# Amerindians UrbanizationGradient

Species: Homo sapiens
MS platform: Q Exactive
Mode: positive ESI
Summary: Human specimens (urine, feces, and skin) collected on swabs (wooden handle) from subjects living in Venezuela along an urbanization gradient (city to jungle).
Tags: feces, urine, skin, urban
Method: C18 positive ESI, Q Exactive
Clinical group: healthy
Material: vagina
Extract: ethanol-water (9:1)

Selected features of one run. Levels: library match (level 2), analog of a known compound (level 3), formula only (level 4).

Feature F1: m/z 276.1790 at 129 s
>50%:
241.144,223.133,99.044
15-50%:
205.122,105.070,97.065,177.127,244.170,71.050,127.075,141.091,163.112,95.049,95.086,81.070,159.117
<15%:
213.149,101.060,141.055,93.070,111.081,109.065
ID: Ion C13H26NO5+, likely [M+NH4]+ of C13H22O5; structure open.
Assigned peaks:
71.050 C4H7O+
81.070 C6H9+
93.070 C7H9+
95.049 C6H7O+
95.086 C7H11+
97.065 C6H9O+
99.044 C5H7O2+
101.060 C5H9O2+
105.070 C8H9+
109.065 C7H9O+
111.081 C7H11O+
127.075 C7H11O2+
141.055 C7H9O3+
141.091 C8H13O2+
159.117 C12H15+
163.112 C11H15O+
177.127 C12H17O+ (CH9NO4 lost)
205.122 C13H17O2+ (H9NO3 lost)
213.149 C12H21O3+ (CH5NO2 lost)
223.133 C13H19O3+ (2 H2O + NH3 lost)
241.144 C13H21O4+ (H2O + NH3 lost)

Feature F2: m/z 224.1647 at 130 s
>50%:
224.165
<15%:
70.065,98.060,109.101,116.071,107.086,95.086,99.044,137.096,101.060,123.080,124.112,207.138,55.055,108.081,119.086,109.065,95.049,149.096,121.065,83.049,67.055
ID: Tentative composition C13H22NO2+.
Assigned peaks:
55.055 C4H7+
67.055 C5H7+
70.065 C4H8N+
83.049 C5H7O+
95.049 C6H7O+
95.086 C7H11+
98.060 C5H8NO+
99.044 C5H7O2+
101.060 C5H9O2+
107.086 C8H11+
108.081 C7H10N+
109.065 C7H9O+
109.101 C8H13+
116.071 C5H10NO2+
119.086 C9H11+
121.065 C8H9O+
124.112 C8H14N+
137.096 C9H13O+ (C4H9NO lost)
149.096 C10H13O+ (C3H9NO lost)
207.138 C13H19O2+ (NH3 lost)
224.165 C13H22NO2+ precursor

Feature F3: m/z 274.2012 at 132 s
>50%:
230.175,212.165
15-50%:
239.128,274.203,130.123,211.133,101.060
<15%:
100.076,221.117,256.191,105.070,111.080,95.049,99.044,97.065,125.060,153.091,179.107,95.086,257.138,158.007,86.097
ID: Ion C14H28NO4+, likely [M+H]+ of C14H27NO4; structure open.
Assigned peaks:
86.097 C5H12N+
95.049 C6H7O+
95.086 C7H11+
97.065 C6H9O+
99.044 C5H7O2+
100.076 C5H10NO+
101.060 C5H9O2+
105.070 C8H9+
111.080 C7H11O+
125.060 C7H9O2+
130.123 C7H16NO+
179.107 C11H15O2+ (C3H13NO2 lost)
211.133 C12H19O3+ (C2H9NO lost)
212.165 C12H22NO2+ (C2H6O2 lost)
230.175 C12H24NO3+ (C2H4O lost)
256.191 C14H26NO3+ (H2O lost)
274.203 C14H28NO4+ precursor

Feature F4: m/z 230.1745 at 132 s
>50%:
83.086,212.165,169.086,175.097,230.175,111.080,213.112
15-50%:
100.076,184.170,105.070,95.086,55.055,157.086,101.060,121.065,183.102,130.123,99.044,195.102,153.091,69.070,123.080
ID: The ion is C12H24NO3+.
Assigned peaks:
55.055 C4H7+
69.070 C5H9+
83.086 C6H11+
95.086 C7H11+
99.044 C5H7O2+
100.076 C5H10NO+
101.060 C5H9O2+
105.070 C8H9+
111.080 C7H11O+
121.065 C8H9O+
130.123 C7H16NO+
153.091 C9H13O2+ (C3H11NO lost)
157.086 C8H13O3+ (C4H11N lost)
184.170 C11H22NO+ (CH2O2 lost)
212.165 C12H22NO2+ (H2O lost)
230.175 C12H24NO3+ precursor

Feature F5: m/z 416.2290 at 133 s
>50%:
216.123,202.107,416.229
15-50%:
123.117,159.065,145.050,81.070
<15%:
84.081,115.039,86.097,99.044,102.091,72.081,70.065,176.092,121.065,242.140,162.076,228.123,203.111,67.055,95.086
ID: Ion C20H34NO8+, likely [M+H]+ of C20H33NO8; structure open.
Assigned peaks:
70.065 C4H8N+
72.081 C4H10N+
81.070 C6H9+
84.081 C5H10N+
86.097 C5H12N+
99.044 C5H7O2+
102.091 C5H12NO+
115.039 C5H7O3+
123.117 C9H15+
145.050 C6H9O4+
159.065 C7H11O4+
176.092 C7H14NO4+
202.107 C9H16NO4+
216.123 C10H18NO4+
416.229 C20H34NO8+ precursor

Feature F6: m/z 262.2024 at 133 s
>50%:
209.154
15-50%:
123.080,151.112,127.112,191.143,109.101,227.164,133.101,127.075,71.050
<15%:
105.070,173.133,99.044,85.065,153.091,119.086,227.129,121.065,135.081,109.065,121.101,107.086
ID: Ion C13H28NO4+, likely [M+NH4]+ of C13H24O4; structure open.
Assigned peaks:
71.050 C4H7O+
85.065 C5H9O+
99.044 C5H7O2+
105.070 C8H9+
107.086 C8H11+
109.065 C7H9O+
109.101 C8H13+
119.086 C9H11+
121.065 C8H9O+
127.075 C7H11O2+
127.112 C8H15O+
135.081 C9H11O+
151.112 C10H15O+
173.133 C13H17+ (H11NO4 lost)
191.143 C13H19O+ (H9NO3 lost)
209.154 C13H21O2+ (2 H2O + NH3 lost)
227.164 C13H23O3+ (H2O + NH3 lost)

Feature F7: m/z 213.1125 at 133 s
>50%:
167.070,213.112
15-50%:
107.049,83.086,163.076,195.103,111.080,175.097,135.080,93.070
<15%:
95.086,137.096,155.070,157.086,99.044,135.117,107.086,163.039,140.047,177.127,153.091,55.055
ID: The ion is C11H17O4+.
Assigned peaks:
55.055 C4H7+
83.086 C6H11+
93.070 C7H9+
95.086 C7H11+
99.044 C5H7O2+
107.049 C7H7O+
107.086 C8H11+
111.080 C7H11O+
135.080 C9H11O+ (C2H6O3 lost)
135.117 C10H15+ (CH2O4 lost)
137.096 C9H13O+ (C2H4O3 lost)
153.091 C9H13O2+ (C2H4O2 lost)
155.070 C8H11O3+ (C3H6O lost)
157.086 C8H13O3+ (C3H4O lost)
163.076 C10H11O2+ (CH6O2 lost)
167.070 C9H11O3+ (C2H6O lost)
175.097 C8H15O4+ (C3H2 lost)
213.112 C11H17O4+ precursor

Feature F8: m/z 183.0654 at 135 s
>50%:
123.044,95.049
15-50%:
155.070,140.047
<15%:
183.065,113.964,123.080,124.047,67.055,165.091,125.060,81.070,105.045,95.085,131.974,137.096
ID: Ion C9H11O4+, likely [M+H]+ of C9H10O4; structure open.
Ranked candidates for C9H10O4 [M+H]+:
Syringaldehyde, COc1cc(C=O)cc(OC)c1O, p=29%
5-hydroxy-2,4-dimethoxybenzaldehyde, COc1cc(OC)c(C=O)cc1O, p=3%
4-hydroxy-2,5-dimethoxybenzaldehyde, COc1cc(C=O)c(OC)cc1O, p=3%
not listed, p=65%
Assigned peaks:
95.049 C6H7O+ (C3H4O3 lost)
123.044 C7H7O2+ (C2H4O2 lost)
140.047 C7H8O3+•
155.070 C8H11O3+ (CO lost)
183.065 C9H11O4+ precursor

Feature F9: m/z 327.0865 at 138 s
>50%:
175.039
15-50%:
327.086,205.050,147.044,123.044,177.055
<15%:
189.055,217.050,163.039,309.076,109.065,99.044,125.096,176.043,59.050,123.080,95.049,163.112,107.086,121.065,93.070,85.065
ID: The ion is C18H15O6+.
Assigned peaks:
59.050 C3H7O+
93.070 C7H9+
95.049 C6H7O+
99.044 C5H7O2+
109.065 C7H9O+
121.065 C8H9O+
123.044 C7H7O2+
147.044 C9H7O2+
163.039 C9H7O3+
175.039 C10H7O3+
177.055 C10H9O3+
189.055 C11H9O3+
205.050 C11H9O4+
217.050 C12H9O4+
309.076 C18H13O5+ (H2O lost)
327.086 C18H15O6+ precursor

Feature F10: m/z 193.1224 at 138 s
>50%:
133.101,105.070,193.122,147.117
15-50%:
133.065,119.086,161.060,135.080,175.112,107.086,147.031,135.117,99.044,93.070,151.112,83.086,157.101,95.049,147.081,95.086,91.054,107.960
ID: The ion is C12H17O2+.
Assigned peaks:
83.086 C6H11+
91.054 C7H7+
93.070 C7H9+
95.049 C6H7O+ (C6H10O lost)
95.086 C7H11+ (C5H6O2 lost)
99.044 C5H7O2+ (C7H10 lost)
105.070 C8H9+ (C4H8O2 lost)
107.086 C8H11+ (C4H6O2 lost)
119.086 C9H11+ (C3H6O2 lost)
133.065 C9H9O+ (C3H8O lost)
135.080 C9H11O+ (C3H6O lost)
135.117 C10H15+ (C2H2O2 lost)
147.081 C10H11O+ (C2H6O lost)
147.117 C11H15+ (CH2O2 lost)
151.112 C10H15O+ (C2H2O lost)
157.101 C12H13+ (2 H2O lost)
175.112 C12H15O+ (H2O lost)
193.122 C12H17O2+ precursor

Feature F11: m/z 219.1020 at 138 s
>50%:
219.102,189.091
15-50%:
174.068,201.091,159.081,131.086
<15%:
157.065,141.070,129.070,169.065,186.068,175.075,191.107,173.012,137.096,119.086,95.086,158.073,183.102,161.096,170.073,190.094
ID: The ion is C13H15O3+.
Assigned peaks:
95.086 C7H11+
119.086 C9H11+
129.070 C10H9+ (C3H6O3 lost)
131.086 C10H11+ (C3H4O3 lost)
137.096 C9H13O+ (C4H2O2 lost)
141.070 C11H9+ (C2H6O3 lost)
157.065 C11H9O+ (C2H6O2 lost)
159.081 C11H11O+ (C2H4O2 lost)
161.096 C11H13O+ (C2H2O2 lost)
169.065 C12H9O+ (CH6O2 lost)
174.068 C11H10O2+•
175.075 C11H11O2+ (C2H4O lost)
186.068 C12H10O2+•
189.091 C12H13O2+ (CH2O lost)
191.107 C12H15O2+ (CO lost)
201.091 C13H13O2+ (H2O lost)
219.102 C13H15O3+ precursor

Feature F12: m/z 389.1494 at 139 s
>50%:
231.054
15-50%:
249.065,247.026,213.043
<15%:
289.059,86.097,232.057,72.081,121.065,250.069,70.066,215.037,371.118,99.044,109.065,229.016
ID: No annotation.

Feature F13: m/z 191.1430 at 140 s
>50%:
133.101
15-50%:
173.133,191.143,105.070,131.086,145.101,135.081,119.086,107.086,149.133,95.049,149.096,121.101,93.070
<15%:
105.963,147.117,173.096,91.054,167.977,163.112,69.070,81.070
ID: The ion is C13H19O+.
Assigned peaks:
69.070 C5H9+
81.070 C6H9+
91.054 C7H7+
93.070 C7H9+ (C6H10O lost)
95.049 C6H7O+ (C7H12 lost)
105.070 C8H9+ (C5H10O lost)
107.086 C8H11+ (C5H8O lost)
119.086 C9H11+ (C4H8O lost)
131.086 C10H11+ (C3H8O lost)
135.081 C9H11O+ (C4H8 lost)
145.101 C11H13+ (C2H6O lost)
147.117 C11H15+ (C2H4O lost)
149.096 C10H13O+ (C3H6 lost)
149.133 C11H17+ (C2H2O lost)
163.112 C11H15O+ (C2H4 lost)
173.133 C13H17+ (H2O lost)
191.143 C13H19O+ precursor

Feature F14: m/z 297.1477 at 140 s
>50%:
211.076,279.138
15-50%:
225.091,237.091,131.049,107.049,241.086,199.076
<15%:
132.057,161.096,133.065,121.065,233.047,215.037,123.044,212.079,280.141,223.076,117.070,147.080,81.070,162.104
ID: Ion C19H21O3+, likely [M+H]+ of C19H20O3; structure open.
Ranked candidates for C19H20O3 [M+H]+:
Acerogenin L, O=C1CCCCc2ccc(cc2)Oc2cc(ccc2O)CC1, p=6%
Oc1ccc2cc1Oc1ccc(cc1)CCC(O)CCC=C2 (in silico), p=4%
not listed, p=90%
Assigned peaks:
81.070 C6H9+
107.049 C7H7O+
117.070 C9H9+
121.065 C8H9O+
123.044 C7H7O2+
131.049 C9H7O+
132.057 C9H8O+•
133.065 C9H9O+
147.080 C10H11O+
161.096 C11H13O+
199.076 C13H11O2+ (C6H10O lost)
211.076 C14H11O2+ (C5H10O lost)
223.076 C15H11O2+ (C4H10O lost)
225.091 C15H13O2+ (C4H8O lost)
237.091 C16H13O2+ (C3H8O lost)
241.086 C15H13O3+ (C4H8 lost)
279.138 C19H19O2+ (H2O lost)

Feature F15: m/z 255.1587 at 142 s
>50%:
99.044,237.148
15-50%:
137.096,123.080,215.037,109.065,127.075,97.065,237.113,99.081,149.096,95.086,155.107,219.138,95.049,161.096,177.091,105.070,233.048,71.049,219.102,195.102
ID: The ion is C14H23O4+.
Assigned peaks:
71.049 C4H7O+
95.049 C6H7O+
95.086 C7H11+
97.065 C6H9O+
99.044 C5H7O2+
99.081 C6H11O+
105.070 C8H9+
109.065 C7H9O+
127.075 C7H11O2+
137.096 C9H13O+
149.096 C10H13O+
155.107 C9H15O2+
161.096 C11H13O+ (C3H10O3 lost)
177.091 C11H13O2+ (C3H10O2 lost)
195.102 C11H15O3+ (C3H8O lost)
219.138 C14H19O2+ (2 H2O lost)
237.148 C14H21O3+ (H2O lost)

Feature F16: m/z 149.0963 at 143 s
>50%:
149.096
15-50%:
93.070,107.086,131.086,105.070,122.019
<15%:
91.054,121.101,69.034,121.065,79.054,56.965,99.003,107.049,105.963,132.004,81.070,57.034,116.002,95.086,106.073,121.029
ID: The ion is C10H13O+.
Assigned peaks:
57.034 C3H5O+ (C7H8 lost)
69.034 C4H5O+ (C6H8 lost)
79.054 C6H7+ (C4H6O lost)
81.070 C6H9+ (C4H4O lost)
91.054 C7H7+ (C3H6O lost)
93.070 C7H9+ (C3H4O lost)
95.086 C7H11+ (C3H2O lost)
105.070 C8H9+ (C2H4O lost)
107.049 C7H7O+ (C3H6 lost)
107.086 C8H11+ (C2H2O lost)
121.065 C8H9O+ (C2H4 lost)
131.086 C10H11+ (H2O lost)
149.096 C10H13O+ precursor

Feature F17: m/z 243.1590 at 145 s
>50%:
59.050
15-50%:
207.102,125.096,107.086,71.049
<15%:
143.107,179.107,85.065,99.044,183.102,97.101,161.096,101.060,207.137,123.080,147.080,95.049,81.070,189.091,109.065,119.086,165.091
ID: The ion is C13H23O4+.
Assigned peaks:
59.050 C3H7O+
71.049 C4H7O+
81.070 C6H9+
85.065 C5H9O+
95.049 C6H7O+
97.101 C7H13+
99.044 C5H7O2+
101.060 C5H9O2+
107.086 C8H11+
109.065 C7H9O+
143.107 C8H15O2+
147.080 C10H11O+ (C3H12O3 lost)
161.096 C11H13O+ (C2H10O3 lost)
179.107 C11H15O2+ (C2H8O2 lost)
183.102 C10H15O3+ (C3H8O lost)
207.137 C13H19O2+ (2 H2O lost)

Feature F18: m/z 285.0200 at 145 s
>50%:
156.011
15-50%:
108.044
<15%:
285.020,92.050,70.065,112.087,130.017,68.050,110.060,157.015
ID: Putatively Sulfachloropyridazine (C10H9ClN4O2S, [M+H]+): Nc1ccc(S(=O)(=O)Nc2ccc(Cl)nn2)cc1 Could also be Sulfaclozine (Nc1ccc(S(=O)(=O)Nc2cncc(Cl)n2)cc1).
Assigned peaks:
68.050 C4H6N+
92.050 C6H6N+
108.044 C6H6NO+
110.060 C6H8NO+
130.017 C4H5ClN3+
156.011 C6H6NO2S+
285.020 C10H10ClN4O2S+ precursor

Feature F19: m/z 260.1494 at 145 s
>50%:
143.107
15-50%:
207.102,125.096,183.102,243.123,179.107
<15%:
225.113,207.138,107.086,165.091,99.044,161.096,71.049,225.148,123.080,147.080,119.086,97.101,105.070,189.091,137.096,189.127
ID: The ion is C12H22NO5+.
Assigned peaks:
71.049 C4H7O+
97.101 C7H13+
99.044 C5H7O2+
105.070 C8H9+
107.086 C8H11+
119.086 C9H11+
137.096 C9H13O+
143.107 C8H15O2+
147.080 C10H11O+
161.096 C11H13O+ (CH9NO4 lost)
165.091 C10H13O2+ (C2H9NO3 lost)
179.107 C11H15O2+ (CH7NO3 lost)
183.102 C10H15O3+ (C2H7NO2 lost)
189.091 C12H13O2+ (H9NO3 lost)
207.102 C12H15O3+ (2 H2O + NH3 lost)
225.113 C12H17O4+ (H2O + NH3 lost)
243.123 C12H19O5+ (NH3 lost)

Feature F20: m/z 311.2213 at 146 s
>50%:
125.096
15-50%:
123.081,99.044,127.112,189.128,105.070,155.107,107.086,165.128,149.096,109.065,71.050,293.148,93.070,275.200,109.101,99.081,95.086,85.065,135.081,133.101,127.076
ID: The ion is C18H31O4+.
Assigned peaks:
71.050 C4H7O+
85.065 C5H9O+
93.070 C7H9+
95.086 C7H11+
99.044 C5H7O2+
99.081 C6H11O+
105.070 C8H9+
107.086 C8H11+
109.065 C7H9O+
109.101 C8H13+
127.076 C7H11O2+
127.112 C8H15O+
135.081 C9H11O+
149.096 C10H13O+
155.107 C9H15O2+
165.128 C11H17O+
275.200 C18H27O2+ (2 H2O lost)

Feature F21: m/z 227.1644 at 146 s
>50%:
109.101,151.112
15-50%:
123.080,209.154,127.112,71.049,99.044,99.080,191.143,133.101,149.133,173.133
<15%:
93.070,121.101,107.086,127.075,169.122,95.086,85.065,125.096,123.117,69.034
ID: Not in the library, but it fragments like 7-methylidene-10-oxo-4-propan-2-ylundec-5-enoic acid (C=C(C=CC(CCC(=O)O)C(C)C)CCC(C)=O) offset by -26.0157 = -C2H2. Ion C13H23O3+, neutral C13H22O3. The formula is firmer than the structure.
Assigned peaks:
71.049 C4H7O+
85.065 C5H9O+
93.070 C7H9+
95.086 C7H11+
99.044 C5H7O2+
107.086 C8H11+
109.101 C8H13+
123.117 C9H15+
127.075 C7H11O2+
127.112 C8H15O+
149.133 C11H17+ (C2H6O3 lost)
151.112 C10H15O+ (C3H8O2 lost)
169.122 C10H17O2+ (C3H6O lost)
173.133 C13H17+ (3 H2O lost)
191.143 C13H19O+ (2 H2O lost)
209.154 C13H21O2+ (H2O lost)

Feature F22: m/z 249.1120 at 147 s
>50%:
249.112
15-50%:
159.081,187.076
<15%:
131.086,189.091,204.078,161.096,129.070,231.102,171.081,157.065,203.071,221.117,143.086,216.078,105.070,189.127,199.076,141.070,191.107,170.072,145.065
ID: The ion is C14H17O4+.
Assigned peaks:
105.070 C8H9+
129.070 C10H9+
131.086 C10H11+
141.070 C11H9+
143.086 C11H11+
145.065 C10H9O+
157.065 C11H9O+ (C3H8O3 lost)
159.081 C11H11O+ (C3H6O3 lost)
161.096 C11H13O+ (C3H4O3 lost)
170.072 C12H10O+•
171.081 C12H11O+ (C2H6O3 lost)
187.076 C12H11O2+ (C2H6O2 lost)
189.091 C12H13O2+ (C2H4O2 lost)
191.107 C12H15O2+ (C2H2O2 lost)
199.076 C13H11O2+ (CH6O2 lost)
203.071 C12H11O3+ (C2H6O lost)
204.078 C12H12O3+•
216.078 C13H12O3+•
221.117 C13H17O3+ (CO lost)
231.102 C14H15O3+ (H2O lost)
249.112 C14H17O4+ precursor

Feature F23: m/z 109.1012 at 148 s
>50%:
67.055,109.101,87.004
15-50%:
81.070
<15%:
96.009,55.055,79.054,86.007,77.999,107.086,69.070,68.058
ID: The ion is C8H13+.
Assigned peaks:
55.055 C4H7+ (C4H6 lost)
67.055 C5H7+ (C3H6 lost)
79.054 C6H7+ (C2H6 lost)
81.070 C6H9+ (C2H4 lost)
109.101 C8H13+ precursor

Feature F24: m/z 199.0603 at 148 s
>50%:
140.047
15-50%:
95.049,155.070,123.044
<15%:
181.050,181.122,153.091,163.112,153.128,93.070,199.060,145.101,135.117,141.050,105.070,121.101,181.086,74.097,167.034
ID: Putatively Syringic acid (C9H10O5, [M+H]+): COc1cc(C(=O)O)cc(OC)c1O Isomers are not excluded. Belongs to Benzenoids / Benzene and substituted derivatives.
Assigned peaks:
95.049 C6H7O+
123.044 C7H7O2+ (C2H4O3 lost)
140.047 C7H8O3+•
155.070 C8H11O3+ (CO2 lost)
167.034 C8H7O4+ (CH4O lost)
181.050 C9H9O4+ (H2O lost)
199.060 C9H11O5+ precursor

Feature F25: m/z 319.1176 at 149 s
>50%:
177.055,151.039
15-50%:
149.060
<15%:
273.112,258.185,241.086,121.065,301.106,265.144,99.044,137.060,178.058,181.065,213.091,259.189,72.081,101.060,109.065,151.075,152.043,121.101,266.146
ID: Ion C17H19O6+, likely [M+H]+ of C17H18O6; structure open.
Ranked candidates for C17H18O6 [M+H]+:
COc1cc(C(=O)C(CO)c2ccc(O)c(OC)c2)ccc1O, p=41%
Erone, COc1cc(C(=O)C(CO)Oc2ccccc2OC)ccc1O, p=18%
COc1ccc(C(=O)C(O)Cc2ccc(O)c(OC)c2)c(O)c1, p=7%
COc1ccc(O)c(C(=O)C(CO)c2ccc(OC)c(O)c2)c1, p=4%
not listed, p=30%
Assigned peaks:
99.044 C5H7O2+
121.065 C8H9O+
137.060 C8H9O2+
149.060 C9H9O2+
151.039 C8H7O3+
177.055 C10H9O3+
241.086 C15H13O3+ (C2H6O3 lost)
273.112 C16H17O4+ (CH2O2 lost)
301.106 C17H17O5+ (H2O lost)
